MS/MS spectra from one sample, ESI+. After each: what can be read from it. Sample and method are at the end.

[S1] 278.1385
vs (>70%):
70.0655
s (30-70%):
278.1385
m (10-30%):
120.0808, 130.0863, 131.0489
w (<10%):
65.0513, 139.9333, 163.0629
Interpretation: Composition C15H20NO4+; not identified further. Retention 2.4 min.
Peak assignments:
- m/z 70.0655 C4H8N+
- m/z 120.0808 C8H10N+
- m/z 130.0863 C6H12NO2+
- m/z 131.0489 C9H7O+
- m/z 278.1385 C15H20NO4+ (precursor)

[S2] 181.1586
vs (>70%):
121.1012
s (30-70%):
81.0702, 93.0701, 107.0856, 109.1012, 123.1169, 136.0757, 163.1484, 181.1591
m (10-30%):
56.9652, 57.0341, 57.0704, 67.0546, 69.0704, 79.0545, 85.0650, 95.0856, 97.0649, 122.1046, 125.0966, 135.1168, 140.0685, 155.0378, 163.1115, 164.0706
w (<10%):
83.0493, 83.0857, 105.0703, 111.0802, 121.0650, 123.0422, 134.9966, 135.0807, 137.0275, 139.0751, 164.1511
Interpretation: Composition C12H21O+; not identified further. Retention 2.9 min.
Peak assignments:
- m/z 57.0341 C3H5O+
- m/z 57.0704 C4H9+
- m/z 67.0546 C5H7+
- m/z 69.0704 C5H9+
- m/z 79.0545 C6H7+
- m/z 81.0702 C6H9+
- m/z 83.0493 C5H7O+
- m/z 83.0857 C6H11+
- m/z 85.0650 C5H9O+
- m/z 93.0701 C7H9+
- m/z 95.0856 C7H11+
- m/z 97.0649 C6H9O+
- m/z 107.0856 C8H11+
- m/z 109.1012 C8H13+
- m/z 111.0802 C7H11O+
- m/z 121.1012 C9H13+
- m/z 123.1169 C9H15+
- m/z 125.0966 C8H13O+
- m/z 135.1168 C10H15+
- m/z 163.1484 C12H19+
- m/z 181.1591 C12H21O+ (precursor)

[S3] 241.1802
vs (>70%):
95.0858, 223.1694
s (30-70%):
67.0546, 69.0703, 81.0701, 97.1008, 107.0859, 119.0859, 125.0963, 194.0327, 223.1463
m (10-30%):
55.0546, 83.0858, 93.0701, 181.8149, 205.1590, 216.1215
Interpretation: Composition C14H25O3+; not identified further. Retention 3.1 min.
Peak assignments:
- m/z 55.0546 C4H7+
- m/z 67.0546 C5H7+
- m/z 69.0703 C5H9+
- m/z 81.0701 C6H9+
- m/z 83.0858 C6H11+
- m/z 93.0701 C7H9+
- m/z 95.0858 C7H11+
- m/z 97.1008 C7H13+
- m/z 107.0859 C8H11+
- m/z 119.0859 C9H11+
- m/z 125.0963 C8H13O+
- m/z 205.1590 C14H21O+
- m/z 223.1694 C14H23O2+

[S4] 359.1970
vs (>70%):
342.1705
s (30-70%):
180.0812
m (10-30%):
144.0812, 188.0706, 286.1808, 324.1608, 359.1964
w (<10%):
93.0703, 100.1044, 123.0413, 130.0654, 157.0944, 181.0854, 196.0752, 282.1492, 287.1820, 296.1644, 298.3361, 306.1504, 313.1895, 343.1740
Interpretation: Ion C20H27N2O4+, likely [M+H]+ of C20H26N2O4; structure open. Retention 3.5 min.
Structure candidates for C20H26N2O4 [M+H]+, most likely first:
- 17% O=C(O)CCCCCCCC1NC(C(=O)O)Cc2c1[nH]c1ccccc21 (in silico)
- 83% not listed
Peak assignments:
- m/z 93.0703 C7H9+
- m/z 130.0654 C9H8N+
- m/z 144.0812 C10H10N+
- m/z 180.0812 C13H10N+
- m/z 188.0706 C11H10NO2+
- m/z 196.0752 C13H10NO+
- m/z 282.1492 C18H20NO2+
- m/z 286.1808 C18H24NO2+
- m/z 296.1644 C19H22NO2+
- m/z 324.1608 C20H22NO3+
- m/z 342.1705 C20H24NO4+
- m/z 359.1964 C20H27N2O4+ (precursor)

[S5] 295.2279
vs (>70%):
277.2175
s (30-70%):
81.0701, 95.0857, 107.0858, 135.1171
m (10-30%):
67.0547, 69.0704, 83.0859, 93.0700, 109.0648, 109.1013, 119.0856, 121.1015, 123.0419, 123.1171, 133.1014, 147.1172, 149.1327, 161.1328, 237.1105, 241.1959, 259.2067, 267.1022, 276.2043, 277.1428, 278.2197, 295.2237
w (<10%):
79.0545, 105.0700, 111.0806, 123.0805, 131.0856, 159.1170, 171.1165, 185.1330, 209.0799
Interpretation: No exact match. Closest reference: FA 18:2;O3 ([M+H-2H2O]+ 293.2111), shifted by +2.0157 (+H2). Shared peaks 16, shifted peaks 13. Ion formula C18H31O3+. Treat the relationship as a lead only. Retention 3.7 min.
Peak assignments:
- m/z 67.0547 C5H7+
- m/z 69.0704 C5H9+
- m/z 79.0545 C6H7+
- m/z 81.0701 C6H9+
- m/z 83.0859 C6H11+
- m/z 93.0700 C7H9+
- m/z 95.0857 C7H11+
- m/z 105.0700 C8H9+
- m/z 107.0858 C8H11+
- m/z 109.0648 C7H9O+
- m/z 109.1013 C8H13+
- m/z 111.0806 C7H11O+
- m/z 119.0856 C9H11+
- m/z 121.1015 C9H13+
- m/z 123.0805 C8H11O+
- m/z 123.1171 C9H15+
- m/z 131.0856 C10H11+
- m/z 133.1014 C10H13+
- m/z 135.1171 C10H15+
- m/z 147.1172 C11H15+
- m/z 149.1327 C11H17+
- m/z 159.1170 C12H15+
- m/z 161.1328 C12H17+
- m/z 241.1959 C18H25+
- m/z 259.2067 C18H27O+
- m/z 277.2175 C18H29O2+
- m/z 295.2237 C18H31O3+ (precursor)

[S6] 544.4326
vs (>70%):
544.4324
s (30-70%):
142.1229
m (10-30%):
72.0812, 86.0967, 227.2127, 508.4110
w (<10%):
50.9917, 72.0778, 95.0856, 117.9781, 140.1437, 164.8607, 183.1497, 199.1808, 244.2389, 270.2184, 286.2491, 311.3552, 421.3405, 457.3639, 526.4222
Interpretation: Ion C29H58N3O6+, likely [M+H]+ of C29H57N3O6; structure open. Retention 4.0 min.
Peak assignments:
- m/z 72.0812 C4H10N+
- m/z 86.0967 C5H12N+
- m/z 95.0856 C7H11+
- m/z 117.9781 C2NO5+
- m/z 140.1437 C9H18N+
- m/z 142.1229 C8H16NO+
- m/z 183.1497 C10H19N2O+
- m/z 199.1808 C11H23N2O+
- m/z 227.2127 C13H27N2O+
- m/z 244.2389 C13H30N3O+
- m/z 270.2184 C14H28N3O2+
- m/z 286.2491 C15H32N3O2+
- m/z 457.3639 C25H49N2O5+
- m/z 508.4110 C29H54N3O4+
- m/z 526.4222 C29H56N3O5+
- m/z 544.4324 C29H58N3O6+ (precursor)

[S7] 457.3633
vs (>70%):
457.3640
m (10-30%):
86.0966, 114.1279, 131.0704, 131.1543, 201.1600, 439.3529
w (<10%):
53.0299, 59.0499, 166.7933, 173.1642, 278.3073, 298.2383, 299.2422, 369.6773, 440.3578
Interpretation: Level 4: C25H48N2O5 | [M+H]+. Retention 4.3 min.
Peak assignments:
- m/z 59.0499 C3H7O+
- m/z 86.0966 C5H12N+
- m/z 114.1279 C7H16N+
- m/z 131.0704 C6H11O3+
- m/z 131.1543 C7H19N2+
- m/z 173.1642 C9H21N2O+
- m/z 201.1600 C10H21N2O2+
- m/z 298.2383 C17H32NO3+
- m/z 439.3529 C25H47N2O4+
- m/z 457.3640 C25H49N2O5+ (precursor)

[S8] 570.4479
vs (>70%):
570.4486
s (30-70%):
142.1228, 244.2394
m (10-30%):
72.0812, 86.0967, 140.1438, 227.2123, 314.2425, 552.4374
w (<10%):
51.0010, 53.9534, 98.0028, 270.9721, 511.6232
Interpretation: Composition C31H60N3O6+; not identified further. Likely class: Fatty Acyls. Retention 4.5 min.
Peak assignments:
- m/z 72.0812 C4H10N+
- m/z 86.0967 C5H12N+
- m/z 140.1438 C9H18N+
- m/z 142.1228 C8H16NO+
- m/z 227.2123 C13H27N2O+
- m/z 244.2394 C13H30N3O+
- m/z 552.4374 C31H58N3O5+
- m/z 570.4486 C31H60N3O6+ (precursor)

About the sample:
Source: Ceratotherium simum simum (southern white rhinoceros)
Mass spectrometer: Q Exactive
Sample metadata: health: healthy; latitude and longitude as deposited: 32.88 N, 117.23 W; method: C18 reverse phase, positive ESI, Q Exactive; setting: zoo; sex: female; extract: methanol-water (1:1); material: feces
Dataset: SD Zoo - Rhino fecal samples 2019
Repository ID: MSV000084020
